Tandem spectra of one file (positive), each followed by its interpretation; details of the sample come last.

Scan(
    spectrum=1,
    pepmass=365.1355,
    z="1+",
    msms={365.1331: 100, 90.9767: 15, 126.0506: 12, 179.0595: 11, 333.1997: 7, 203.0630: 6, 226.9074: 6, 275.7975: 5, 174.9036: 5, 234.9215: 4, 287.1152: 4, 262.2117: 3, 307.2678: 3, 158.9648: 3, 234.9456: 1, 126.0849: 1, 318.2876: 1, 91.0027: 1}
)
No confident match or formula.

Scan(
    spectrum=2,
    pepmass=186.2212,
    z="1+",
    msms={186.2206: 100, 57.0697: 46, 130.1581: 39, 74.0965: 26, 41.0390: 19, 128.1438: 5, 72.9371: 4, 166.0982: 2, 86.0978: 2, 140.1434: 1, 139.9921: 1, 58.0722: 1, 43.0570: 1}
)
The ion is C12H28N+. Class: Organonitrogen compounds. Confidence 1.00.
Peak formulas, by exact mass: 186.2206 = C12H28N+ (precursor) | 130.1581 = C8H20N+ | 128.1438 = C8H18N+ | 74.0965 = C4H12N+ | 57.0697 = C4H9+ | 41.0390 = C3H5+

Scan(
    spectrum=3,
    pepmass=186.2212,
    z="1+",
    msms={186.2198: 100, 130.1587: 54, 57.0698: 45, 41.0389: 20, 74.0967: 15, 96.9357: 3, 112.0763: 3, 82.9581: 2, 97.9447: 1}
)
The ion is C12H28N+. Class: Organonitrogen compounds. Confidence 1.00.
Peak formulas, by exact mass: 186.2198 = C12H28N+ (precursor) | 130.1587 = C8H20N+ | 74.0967 = C4H12N+ | 57.0698 = C4H9+ | 41.0389 = C3H5+

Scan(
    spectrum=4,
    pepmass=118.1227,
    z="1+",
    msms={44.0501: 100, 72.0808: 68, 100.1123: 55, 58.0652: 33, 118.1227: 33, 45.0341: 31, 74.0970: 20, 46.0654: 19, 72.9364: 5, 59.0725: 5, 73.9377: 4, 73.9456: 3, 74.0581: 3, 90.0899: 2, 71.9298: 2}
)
Neutral formula C6H15NO ([M+H]+); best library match N,N-Diethylethanolamine, SMILES CCN(CC)CCO. Class: Organic nitrogen compounds / Organonitrogen compounds.
Peak formulas, by exact mass: 118.1227 = C6H16NO+ (precursor) | 100.1123 = C6H14N+ | 74.0970 = C4H12N+ | 72.0808 = C4H10N+ | 58.0652 = C3H8N+ | 46.0654 = C2H8N+ | 45.0341 = C2H5O+ | 44.0501 = C2H6N+

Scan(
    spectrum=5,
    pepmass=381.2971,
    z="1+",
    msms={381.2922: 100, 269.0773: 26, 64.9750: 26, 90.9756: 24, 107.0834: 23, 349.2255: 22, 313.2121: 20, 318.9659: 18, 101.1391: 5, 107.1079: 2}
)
Unassigned.

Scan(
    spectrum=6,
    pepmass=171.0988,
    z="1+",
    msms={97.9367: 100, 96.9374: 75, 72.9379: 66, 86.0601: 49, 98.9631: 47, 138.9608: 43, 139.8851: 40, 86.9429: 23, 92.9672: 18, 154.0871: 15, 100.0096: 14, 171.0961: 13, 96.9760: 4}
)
Unassigned.

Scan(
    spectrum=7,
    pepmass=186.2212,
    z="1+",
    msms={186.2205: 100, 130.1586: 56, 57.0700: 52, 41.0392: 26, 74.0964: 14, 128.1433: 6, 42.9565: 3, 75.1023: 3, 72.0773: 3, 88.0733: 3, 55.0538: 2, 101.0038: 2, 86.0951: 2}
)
The ion is C12H28N+. Class: Organonitrogen compounds. Confidence 1.00.
Peak formulas, by exact mass: 186.2205 = C12H28N+ (precursor) | 130.1586 = C8H20N+ | 128.1433 = C8H18N+ | 74.0964 = C4H12N+ | 57.0700 = C4H9+ | 41.0392 = C3H5+

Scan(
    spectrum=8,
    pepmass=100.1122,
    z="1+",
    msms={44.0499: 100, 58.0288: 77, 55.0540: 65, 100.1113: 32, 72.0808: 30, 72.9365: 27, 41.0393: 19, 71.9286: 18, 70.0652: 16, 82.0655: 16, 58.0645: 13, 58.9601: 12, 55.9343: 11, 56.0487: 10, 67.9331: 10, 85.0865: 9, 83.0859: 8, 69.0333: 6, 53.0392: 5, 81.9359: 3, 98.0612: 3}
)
Likely formula C6H13N ([M+H]+, ion C6H14N+). Confidence 0.96.
Candidates for C6H13N [M+H]+, with the chance of each: CC1CCCCN1: 0.13 | Cyclohexylamine, NC1CCCCC1: 0.06 | 2,5-dimethylpyrrolidine, CC1CCC(C)N1: 0.03 | none of these: 0.78
Peak formulas, by exact mass: 100.1113 = C6H14N+ (precursor) | 83.0859 = C6H11+ | 72.0808 = C4H10N+ | 70.0652 = C4H8N+ | 58.0645 = C3H8N+ | 56.0487 = C3H6N+ | 55.0540 = C4H7+ | 53.0392 = C4H5+ | 44.0499 = C2H6N+ | 41.0393 = C3H5+

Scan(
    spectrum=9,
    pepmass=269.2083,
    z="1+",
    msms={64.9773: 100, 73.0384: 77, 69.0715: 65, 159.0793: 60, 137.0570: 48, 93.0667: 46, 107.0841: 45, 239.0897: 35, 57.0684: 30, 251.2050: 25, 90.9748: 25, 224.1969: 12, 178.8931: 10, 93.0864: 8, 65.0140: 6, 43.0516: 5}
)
No confident match or formula.

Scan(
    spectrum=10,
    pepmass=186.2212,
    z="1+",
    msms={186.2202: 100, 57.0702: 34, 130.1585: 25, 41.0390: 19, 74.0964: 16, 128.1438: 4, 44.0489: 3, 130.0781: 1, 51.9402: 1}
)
The ion is C12H28N+. Class: Organonitrogen compounds. Confidence 1.00.
Peak formulas, by exact mass: 186.2202 = C12H28N+ (precursor) | 130.1585 = C8H20N+ | 128.1438 = C8H18N+ | 74.0964 = C4H12N+ | 57.0702 = C4H9+ | 44.0489 = C2H6N+ | 41.0390 = C3H5+

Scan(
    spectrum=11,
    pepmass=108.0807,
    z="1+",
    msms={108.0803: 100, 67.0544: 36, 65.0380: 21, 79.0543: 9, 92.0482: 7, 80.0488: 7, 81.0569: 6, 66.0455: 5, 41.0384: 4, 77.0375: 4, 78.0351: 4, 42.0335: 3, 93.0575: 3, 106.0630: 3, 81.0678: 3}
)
Neutral formula C7H9N ([M+H]+); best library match 2,6-Dimethylpyridine, SMILES Cc1cccc(C)n1. Could also be 3,5-Dimethylpyridine (Cc1cncc(C)c1). Compound class: Organoheterocyclic compounds > Pyridines and derivatives.
Peak formulas, by exact mass: 108.0803 = C7H10N+ (precursor) | 80.0488 = C5H6N+ | 79.0543 = C6H7+ | 67.0544 = C5H7+ | 65.0380 = C5H5+ | 42.0335 = C2H4N+ | 41.0384 = C3H5+

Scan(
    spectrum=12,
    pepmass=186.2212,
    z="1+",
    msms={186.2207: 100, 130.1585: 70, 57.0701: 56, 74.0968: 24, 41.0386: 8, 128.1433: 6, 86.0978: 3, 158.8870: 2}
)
Tributylamine, C12H27N, [M+H]+, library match (level 2). SMILES CCCCN(CCCC)CCCC.
Peak formulas, by exact mass: 186.2207 = C12H28N+ (precursor) | 130.1585 = C8H20N+ (*N(CCCC)CCCC) | 128.1433 = C8H18N+ (*N(CCCC)CCCC) | 74.0968 = C4H12N+ | 57.0701 = C4H9+ (*CCCC)

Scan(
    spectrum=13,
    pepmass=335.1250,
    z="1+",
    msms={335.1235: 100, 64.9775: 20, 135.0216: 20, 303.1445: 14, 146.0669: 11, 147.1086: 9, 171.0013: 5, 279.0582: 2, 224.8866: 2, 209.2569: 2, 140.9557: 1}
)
No confident match or formula.

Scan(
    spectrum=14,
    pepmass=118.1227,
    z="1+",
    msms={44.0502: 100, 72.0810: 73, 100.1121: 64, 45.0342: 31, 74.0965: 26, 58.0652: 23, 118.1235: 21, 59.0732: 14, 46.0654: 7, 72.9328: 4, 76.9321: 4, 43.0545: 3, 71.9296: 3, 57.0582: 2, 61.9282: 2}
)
N,N-Diethylethanolamine, C6H15NO, [M+H]+, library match (level 2). SMILES CCN(CC)CCO. Belongs to Organic nitrogen compounds / Organonitrogen compounds.
Peak formulas, by exact mass: 118.1235 = C6H16NO+ (precursor) | 100.1121 = C6H14N+ | 74.0965 = C4H12N+ | 72.0810 = C4H10N+ | 58.0652 = C3H8N+ | 46.0654 = C2H8N+ | 45.0342 = C2H5O+ | 44.0502 = C2H6N+

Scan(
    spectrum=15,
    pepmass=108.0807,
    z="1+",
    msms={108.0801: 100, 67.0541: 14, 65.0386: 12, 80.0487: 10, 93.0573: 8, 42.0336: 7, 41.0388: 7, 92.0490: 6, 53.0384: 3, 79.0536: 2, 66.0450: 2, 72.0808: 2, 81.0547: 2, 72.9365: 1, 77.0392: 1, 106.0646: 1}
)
Putatively 2,6-Dimethylpyridine (C7H9N, [M+H]+): Cc1cccc(C)n1. Class: Organoheterocyclic compounds > Pyridines and derivatives.
Peak formulas, by exact mass: 108.0801 = C7H10N+ (precursor) | 93.0573 = C6H7N+• | 92.0490 = C6H6N+ | 80.0487 = C5H6N+ | 79.0536 = C6H7+ | 67.0541 = C5H7+ | 65.0386 = C5H5+ | 42.0336 = C2H4N+ | 41.0388 = C3H5+

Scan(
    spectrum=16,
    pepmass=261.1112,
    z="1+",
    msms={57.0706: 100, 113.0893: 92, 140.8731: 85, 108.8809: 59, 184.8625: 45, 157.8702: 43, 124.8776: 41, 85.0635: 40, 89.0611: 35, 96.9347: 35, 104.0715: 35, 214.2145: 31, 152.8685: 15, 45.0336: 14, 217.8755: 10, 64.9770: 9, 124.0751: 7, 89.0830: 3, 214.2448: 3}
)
Unassigned.

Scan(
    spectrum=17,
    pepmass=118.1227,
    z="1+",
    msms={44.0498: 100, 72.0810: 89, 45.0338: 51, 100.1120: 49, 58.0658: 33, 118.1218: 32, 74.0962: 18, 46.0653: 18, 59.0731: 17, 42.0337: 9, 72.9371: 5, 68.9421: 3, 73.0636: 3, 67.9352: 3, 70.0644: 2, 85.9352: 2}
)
Putatively N,N-Diethylethanolamine (C6H15NO, [M+H]+): CCN(CC)CCO. Class: Organonitrogen compounds.
Peak formulas, by exact mass: 118.1218 = C6H16NO+ (precursor) | 100.1120 = C6H14N+ | 74.0962 = C4H12N+ | 72.0810 = C4H10N+ | 70.0644 = C4H8N+ | 58.0658 = C3H8N+ | 46.0653 = C2H8N+ | 45.0338 = C2H5O+ | 44.0498 = C2H6N+

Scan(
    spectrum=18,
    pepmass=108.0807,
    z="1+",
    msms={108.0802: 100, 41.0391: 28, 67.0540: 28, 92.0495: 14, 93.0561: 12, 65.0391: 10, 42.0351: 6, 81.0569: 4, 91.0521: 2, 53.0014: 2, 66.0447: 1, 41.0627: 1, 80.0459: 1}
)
[M+H]+ of 2,6-Dimethylpyridine (C7H9N); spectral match. c1cc(C)nc(C)c1. Compound class: Organoheterocyclic compounds > Pyridines and derivatives.
Peak formulas, by exact mass: 108.0802 = C7H10N+ (precursor) | 93.0561 = C6H7N+• | 92.0495 = C6H6N+ | 67.0540 = C5H7+ | 65.0391 = C5H5+ | 41.0391 = C3H5+

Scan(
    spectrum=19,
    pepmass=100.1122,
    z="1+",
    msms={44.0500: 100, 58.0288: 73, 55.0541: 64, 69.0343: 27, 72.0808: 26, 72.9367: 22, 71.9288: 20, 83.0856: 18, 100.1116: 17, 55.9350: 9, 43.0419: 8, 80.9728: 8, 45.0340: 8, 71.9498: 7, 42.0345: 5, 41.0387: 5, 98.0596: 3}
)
Likely formula C6H13N ([M+H]+, ion C6H14N+). Confidence 0.96.
Candidates for C6H13N [M+H]+, with the chance of each: CC1CCCCN1: 0.13 | Cyclohexylamine, NC1CCCCC1: 0.06 | 2,5-dimethylpyrrolidine, CC1CCC(C)N1: 0.03 | none of these: 0.78
Peak formulas, by exact mass: 100.1116 = C6H14N+ (precursor) | 83.0856 = C6H11+ | 72.0808 = C4H10N+ | 55.0541 = C4H7+ | 44.0500 = C2H6N+ | 42.0345 = C2H4N+ | 41.0387 = C3H5+

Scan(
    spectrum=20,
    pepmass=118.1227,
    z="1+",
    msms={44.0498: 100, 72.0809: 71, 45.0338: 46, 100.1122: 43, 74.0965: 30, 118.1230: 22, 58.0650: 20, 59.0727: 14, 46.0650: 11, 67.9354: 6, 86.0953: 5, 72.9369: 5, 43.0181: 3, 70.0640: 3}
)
N,N-Diethylethanolamine, C6H15NO, [M+H]+, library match (level 2). SMILES CCN(CC)CCO. Belongs to Organic nitrogen compounds / Organonitrogen compounds.
Peak formulas, by exact mass: 118.1230 = C6H16NO+ (precursor) | 100.1122 = C6H14N+ | 74.0965 = C4H12N+ | 72.0809 = C4H10N+ | 70.0640 = C4H8N+ | 58.0650 = C3H8N+ | 46.0650 = C2H8N+ | 45.0338 = C2H5O+ | 44.0498 = C2H6N+

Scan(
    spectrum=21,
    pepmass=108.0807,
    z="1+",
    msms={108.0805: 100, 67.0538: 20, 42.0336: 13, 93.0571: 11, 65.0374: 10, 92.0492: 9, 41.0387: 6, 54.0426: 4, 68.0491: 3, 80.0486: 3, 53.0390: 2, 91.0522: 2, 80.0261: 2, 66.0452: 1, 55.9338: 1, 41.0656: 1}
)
Level 3: C7H9N | [M+H]+ | 2,6-Dimethylpyridine or isomer | Cc1cccc(C)n1. Belongs to Pyridines and derivatives.
Peak formulas, by exact mass: 108.0805 = C7H10N+ (precursor) | 93.0571 = C6H7N+• | 92.0492 = C6H6N+ | 80.0486 = C5H6N+ | 67.0538 = C5H7+ | 42.0336 = C2H4N+ | 41.0387 = C3H5+

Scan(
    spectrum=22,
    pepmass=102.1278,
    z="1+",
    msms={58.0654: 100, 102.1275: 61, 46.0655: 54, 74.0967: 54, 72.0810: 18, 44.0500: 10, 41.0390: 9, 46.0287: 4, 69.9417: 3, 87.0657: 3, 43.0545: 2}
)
The ion is C6H16N+. Class: Organonitrogen compounds. Confidence 1.00.
Peak formulas, by exact mass: 102.1275 = C6H16N+ (precursor) | 74.0967 = C4H12N+ | 72.0810 = C4H10N+ | 58.0654 = C3H8N+ | 46.0655 = C2H8N+ | 44.0500 = C2H6N+ | 41.0390 = C3H5+

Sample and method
Species: Homo sapiens
MS platform: 6545 Q-TOF LC/MS
Project: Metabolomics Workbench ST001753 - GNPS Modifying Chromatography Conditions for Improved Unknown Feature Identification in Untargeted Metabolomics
Tags: GNPS
